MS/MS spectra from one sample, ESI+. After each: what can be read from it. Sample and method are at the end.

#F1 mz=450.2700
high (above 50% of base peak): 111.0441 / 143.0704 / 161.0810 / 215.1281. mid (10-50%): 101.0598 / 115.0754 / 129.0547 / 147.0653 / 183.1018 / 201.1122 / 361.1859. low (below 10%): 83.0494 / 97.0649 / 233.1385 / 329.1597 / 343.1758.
Ion C21H40NO9+, likely [M+NH4]+ of C21H36O9; structure open. Eluted at 8.9 min.
Assigned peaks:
83.0494 = C5H7O+
97.0649 = C6H9O+
101.0598 = C5H9O2+
111.0441 = C6H7O2+
115.0754 = C6H11O2+
129.0547 = C6H9O3+
143.0704 = C7H11O3+
147.0653 = C6H11O4+
161.0810 = C7H13O4+
183.1018 = C10H15O3+
201.1122 = C10H17O4+
215.1281 = C11H19O4+
233.1385 = C11H21O5+
361.1859 = C17H29O8+ (C4H11NO lost)

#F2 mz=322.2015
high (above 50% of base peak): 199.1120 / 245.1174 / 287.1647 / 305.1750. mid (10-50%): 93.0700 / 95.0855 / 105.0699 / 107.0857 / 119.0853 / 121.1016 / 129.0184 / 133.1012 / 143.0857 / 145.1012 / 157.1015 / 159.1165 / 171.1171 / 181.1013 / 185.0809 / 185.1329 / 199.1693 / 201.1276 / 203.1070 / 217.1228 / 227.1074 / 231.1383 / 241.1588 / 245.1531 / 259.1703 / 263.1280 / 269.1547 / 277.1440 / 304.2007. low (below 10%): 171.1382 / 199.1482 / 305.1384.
Ion C18H28NO4+, likely [M+NH4]+ of C18H24O4; structure open. Eluted at 8.8 min.
Assigned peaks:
93.0700 = C7H9+
95.0855 = C7H11+
105.0699 = C8H9+
107.0857 = C8H11+
119.0853 = C9H11+
121.1016 = C9H13+
129.0184 = C5H5O4+ (C13H23N lost)
133.1012 = C10H13+ (C8H15NO4 lost)
143.0857 = C11H11+ (C7H17NO4 lost)
145.1012 = C11H13+ (C7H15NO4 lost)
157.1015 = C12H13+ (C6H15NO4 lost)
159.1165 = C12H15+ (C6H13NO4 lost)
171.1171 = C13H15+ (C5H13NO4 lost)
171.1382 = C10H19O2+ (C8H9NO2 lost)
185.0809 = C9H13O4+ (C9H15N lost)
185.1329 = C14H17+ (C4H11NO4 lost)
199.1482 = C15H19+ (C3H9NO4 lost)
199.1693 = C12H23O2+ (C6H5NO2 lost)
201.1276 = C14H17O+ (C4H11NO3 lost)
203.1070 = C13H15O2+ (C5H13NO2 lost)
217.1228 = C14H17O2+ (C4H11NO2 lost)
227.1074 = C15H15O2+ (C3H13NO2 lost)
231.1383 = C15H19O2+ (C3H9NO2 lost)
241.1588 = C17H21O+ (CH7NO3 lost)
245.1174 = C15H17O3+ (C3H11NO lost)
245.1531 = C16H21O2+ (C2H7NO2 lost)
259.1703 = C17H23O2+ (CH5NO2 lost)
263.1280 = C15H19O4+ (C3H9N lost)
269.1547 = C18H21O2+ (2 H2O + NH3 lost)
277.1440 = C16H21O4+ (C2H7N lost)
287.1647 = C18H23O3+ (H2O + NH3 lost)
305.1750 = C18H25O4+ (NH3 lost)

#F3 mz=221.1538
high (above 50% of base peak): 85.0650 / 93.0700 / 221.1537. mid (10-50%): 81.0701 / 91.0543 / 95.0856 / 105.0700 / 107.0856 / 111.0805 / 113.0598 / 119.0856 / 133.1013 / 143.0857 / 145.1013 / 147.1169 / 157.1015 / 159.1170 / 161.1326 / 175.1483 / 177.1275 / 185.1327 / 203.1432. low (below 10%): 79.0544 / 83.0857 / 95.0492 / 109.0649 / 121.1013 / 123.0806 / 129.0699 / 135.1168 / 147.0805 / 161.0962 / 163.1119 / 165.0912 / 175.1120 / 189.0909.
Ion formula C14H21O2+; adduct and structure open. Eluted at 9.0 min.
Assigned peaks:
79.0544 = C6H7+ (C8H14O2 lost)
81.0701 = C6H9+ (C8H12O2 lost)
83.0857 = C6H11+ (C8H10O2 lost)
85.0650 = C5H9O+ (C9H12O lost)
91.0543 = C7H7+ (C7H14O2 lost)
93.0700 = C7H9+ (C7H12O2 lost)
95.0492 = C6H7O+ (C8H14O lost)
95.0856 = C7H11+ (C7H10O2 lost)
105.0700 = C8H9+ (C6H12O2 lost)
107.0856 = C8H11+ (C6H10O2 lost)
109.0649 = C7H9O+ (C7H12O lost)
111.0805 = C7H11O+ (C7H10O lost)
113.0598 = C6H9O2+ (C8H12 lost)
119.0856 = C9H11+ (C5H10O2 lost)
121.1013 = C9H13+ (C5H8O2 lost)
123.0806 = C8H11O+ (C6H10O lost)
133.1013 = C10H13+ (C4H8O2 lost)
135.1168 = C10H15+ (C4H6O2 lost)
143.0857 = C11H11+ (C3H10O2 lost)
145.1013 = C11H13+ (C3H8O2 lost)
147.0805 = C10H11O+ (C4H10O lost)
147.1169 = C11H15+ (C3H6O2 lost)
157.1015 = C12H13+ (C2H8O2 lost)
159.1170 = C12H15+ (C2H6O2 lost)
161.0962 = C11H13O+ (C3H8O lost)
161.1326 = C12H17+ (C2H4O2 lost)
163.1119 = C11H15O+ (C3H6O lost)
165.0912 = C10H13O2+ (C4H8 lost)
175.1120 = C12H15O+ (C2H6O lost)
175.1483 = C13H19+ (CH2O2 lost)
177.1275 = C12H17O+ (C2H4O lost)
185.1327 = C14H17+ (2 H2O lost)
203.1432 = C14H19O+ (H2O lost)
221.1537 = C14H21O2+ (precursor)

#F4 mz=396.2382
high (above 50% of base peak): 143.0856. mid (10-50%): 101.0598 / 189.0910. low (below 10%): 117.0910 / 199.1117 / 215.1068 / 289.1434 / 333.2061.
Ion C21H34NO6+, likely [M+NH4]+ of C21H30O6; structure open. Eluted at 8.9 min.
Assigned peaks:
101.0598 = C5H9O2+
143.0856 = C11H11+
189.0910 = C12H13O2+
333.2061 = C20H29O4+ (CH5NO2 lost)

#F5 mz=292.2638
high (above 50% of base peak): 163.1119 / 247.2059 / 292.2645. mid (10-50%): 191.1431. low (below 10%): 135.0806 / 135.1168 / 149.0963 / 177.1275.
Ion formula C19H34NO+; adduct and structure open. Likely class: Benzene and substituted derivatives. Eluted at 9.0 min.
Assigned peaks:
135.0806 = C9H11O+ (C10H23N lost)
149.0963 = C10H13O+ (C9H21N lost)
163.1119 = C11H15O+ (C8H19N lost)
177.1275 = C12H17O+ (C7H17N lost)
191.1431 = C13H19O+ (C6H15N lost)
247.2059 = C17H27O+ (C2H7N lost)
292.2645 = C19H34NO+ (precursor)

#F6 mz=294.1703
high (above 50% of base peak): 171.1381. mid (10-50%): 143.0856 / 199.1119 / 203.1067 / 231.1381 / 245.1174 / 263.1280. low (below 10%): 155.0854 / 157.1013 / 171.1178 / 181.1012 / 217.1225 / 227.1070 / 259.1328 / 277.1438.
Ion formula C16H24NO4+; adduct and structure open. Likely class: Prenol lipids. Eluted at 8.8 min.
Assigned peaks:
143.0856 = C11H11+ (C5H13NO4 lost)
171.1381 = C10H19O2+ (C6H5NO2 lost)
181.1012 = C14H13+ (C2H11NO4 lost)
199.1119 = C14H15O+ (C2H9NO3 lost)
203.1067 = C13H15O2+ (C3H9NO2 lost)
217.1225 = C14H17O2+ (C2H7NO2 lost)
231.1381 = C15H19O2+ (CH5NO2 lost)
245.1174 = C15H17O3+ (CH7NO lost)
263.1280 = C15H19O4+ (CH5N lost)
277.1438 = C16H21O4+ (NH3 lost)

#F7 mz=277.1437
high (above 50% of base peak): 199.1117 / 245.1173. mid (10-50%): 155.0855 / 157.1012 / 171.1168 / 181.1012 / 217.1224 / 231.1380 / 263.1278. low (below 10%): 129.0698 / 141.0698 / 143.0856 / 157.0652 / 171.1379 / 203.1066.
Ion formula C16H21O4+; adduct and structure open. Eluted at 8.8 min.
Assigned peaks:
129.0698 = C10H9+ (C6H12O4 lost)
141.0698 = C11H9+ (C5H12O4 lost)
143.0856 = C11H11+ (C5H10O4 lost)
155.0855 = C12H11+ (C4H10O4 lost)
157.0652 = C11H9O+ (C5H12O3 lost)
157.1012 = C12H13+ (C4H8O4 lost)
171.1168 = C13H15+ (C3H6O4 lost)
181.1012 = C14H13+ (C2H8O4 lost)
199.1117 = C14H15O+ (C2H6O3 lost)
217.1224 = C14H17O2+ (C2H4O2 lost)
231.1380 = C15H19O2+ (CH2O2 lost)
245.1173 = C15H17O3+ (CH4O lost)
263.1278 = C15H19O4+ (CH2 lost)

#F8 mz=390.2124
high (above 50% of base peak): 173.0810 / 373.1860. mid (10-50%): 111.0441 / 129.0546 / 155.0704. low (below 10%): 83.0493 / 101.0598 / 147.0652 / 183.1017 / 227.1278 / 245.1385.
Ion C18H32NO8+, likely [M+NH4]+ of C18H28O8; structure open. Likely class: Carboxylic acids and derivatives. Eluted at 8.8 min.
Structure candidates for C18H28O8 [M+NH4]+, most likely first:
O=C1CCCCC(=O)OCCOC(=O)CCCCC(=O)OCCCCO1 (in silico): 11%
none of these: 89%
Assigned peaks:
83.0493 = C5H7O+
101.0598 = C5H9O2+
111.0441 = C6H7O2+
129.0546 = C6H9O3+
155.0704 = C8H11O3+
173.0810 = C8H13O4+
227.1278 = C12H19O4+ (C6H13NO4 lost)
245.1385 = C12H21O5+ (C6H11NO3 lost)
373.1860 = C18H29O8+ (NH3 lost)

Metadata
Source given for the study: environmental samples
MS platform: Q Exactive
Study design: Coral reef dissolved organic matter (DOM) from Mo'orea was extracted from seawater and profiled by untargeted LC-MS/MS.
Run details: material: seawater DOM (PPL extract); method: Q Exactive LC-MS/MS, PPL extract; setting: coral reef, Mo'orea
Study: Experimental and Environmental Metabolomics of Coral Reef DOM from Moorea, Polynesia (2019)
